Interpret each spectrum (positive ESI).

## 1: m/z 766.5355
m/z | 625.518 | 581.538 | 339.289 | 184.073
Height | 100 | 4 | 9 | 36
ann | C41H69O4+ (loss of C2H8NO4P) | - | C21H39O3+ | C5H15NO4P+
Which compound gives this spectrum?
Composition C43H77NO8P+; not identified further. Likely class: Glycerophospholipids. It comes off at 6.6 min.

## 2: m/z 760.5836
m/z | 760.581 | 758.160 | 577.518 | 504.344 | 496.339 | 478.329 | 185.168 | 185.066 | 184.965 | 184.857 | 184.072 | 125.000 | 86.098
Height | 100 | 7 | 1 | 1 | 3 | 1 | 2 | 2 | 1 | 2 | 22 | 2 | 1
ann | precursor | - | C37H69O4+ (loss of C5H14NO4P) | C26H51NO6P+ | C24H51NO7P+ | - | - | - | - | - | C5H15NO4P+ | C2H6O4P+ | -
Identity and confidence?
PC 34:1, C42H82NO8P, [M+H]+; phosphatidylcholine by its class-specific fragments. Only the total of carbons and double bonds is known. It comes off at 6.8 min.

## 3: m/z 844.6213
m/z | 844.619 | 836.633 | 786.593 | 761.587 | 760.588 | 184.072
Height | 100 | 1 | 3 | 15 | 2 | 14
ann | precursor | - | C48H83O6P+• | C46H82O6P+ (loss of C4H5NO) | - | C5H15NO4P+
Best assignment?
ether phosphatidylcholine; PC O-42:8; C50H86NO7P; [M+H]+. It comes off at 6.8 min.

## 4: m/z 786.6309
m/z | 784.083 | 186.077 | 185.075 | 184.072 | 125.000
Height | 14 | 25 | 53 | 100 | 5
ann | - | - | - | C5H15NO4P+ | C2H6O4P+
Identity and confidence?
Level 4: C45H89NO7P+. It comes off at 6.5 min.

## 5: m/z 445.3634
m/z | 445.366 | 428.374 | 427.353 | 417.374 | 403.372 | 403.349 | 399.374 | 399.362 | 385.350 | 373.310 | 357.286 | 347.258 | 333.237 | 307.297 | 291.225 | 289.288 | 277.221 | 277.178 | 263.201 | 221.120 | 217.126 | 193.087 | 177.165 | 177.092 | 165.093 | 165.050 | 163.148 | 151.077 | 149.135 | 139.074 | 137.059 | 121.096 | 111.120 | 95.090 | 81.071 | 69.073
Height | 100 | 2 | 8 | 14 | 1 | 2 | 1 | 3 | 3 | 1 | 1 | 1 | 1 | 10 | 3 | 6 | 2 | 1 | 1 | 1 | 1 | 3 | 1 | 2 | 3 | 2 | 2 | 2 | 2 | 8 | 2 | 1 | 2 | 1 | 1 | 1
ann | precursor | - | C29H47O2+ (loss of H2O) | C28H49O2+ (loss of CO) | - | - | - | C28H47O+ (loss of CH2O2) | - | C25H41O2+ (loss of C4H8O) | - | C22H35O3+ (loss of C7H14) | - | C21H39O+ (loss of C8H10O2) | - | C21H37+ (loss of C8H12O3) | - | C17H25O3+ (loss of C12H24) | C17H27O2+ (loss of C12H22O) | - | - | C11H13O3+ | - | C11H13O2+ | - | - | C12H19+ | - | - | C8H11O2+ | C8H9O2+ | - | - | - | - | -
What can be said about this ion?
Composition C29H49O3+; not identified further. It comes off at 6.6 min.

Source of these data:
Organism: Homo sapiens
Method: positive mode QTOF
Material: serum
Clinical group: fatty liver disease (NAFLD)
Treatment: subcutaneous leptin
Time: 12 months
Data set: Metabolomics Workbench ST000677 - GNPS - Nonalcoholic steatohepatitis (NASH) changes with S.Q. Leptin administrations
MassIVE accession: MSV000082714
